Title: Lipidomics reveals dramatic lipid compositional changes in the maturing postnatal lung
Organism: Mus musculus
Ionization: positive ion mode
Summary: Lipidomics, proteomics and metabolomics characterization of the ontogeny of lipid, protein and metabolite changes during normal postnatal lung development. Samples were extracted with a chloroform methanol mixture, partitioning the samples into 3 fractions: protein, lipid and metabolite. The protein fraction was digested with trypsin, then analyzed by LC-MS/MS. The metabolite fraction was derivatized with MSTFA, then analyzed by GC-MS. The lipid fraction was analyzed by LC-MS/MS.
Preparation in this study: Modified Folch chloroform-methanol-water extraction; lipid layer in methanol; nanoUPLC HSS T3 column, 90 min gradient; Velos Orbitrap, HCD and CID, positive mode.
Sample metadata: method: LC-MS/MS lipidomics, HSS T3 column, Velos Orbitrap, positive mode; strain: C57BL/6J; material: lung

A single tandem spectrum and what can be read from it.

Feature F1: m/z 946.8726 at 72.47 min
673.6058 (26) [C44H81O4+] 647.5898 (45) [C42H79O4+] 645.5784 (9) [C42H77O4+] 619.5632 (8) [C40H75O4+] 603.5318 (9) [C39H71O4+] 577.5135 (14) [C37H69O4+] 184.0716 (100) 135.1149 (12) 125.1310 (9) [C9H17+] 121.0998 (12) [C9H13+] 111.1166 (12) [C8H15+] 109.1005 (22) [C8H13+] 97.1008 (12) [C7H13+] 95.0851 (33) [C7H11+]
Result: Level 3: TG 57:2 | C60H112O6 | [M+NH4]+.
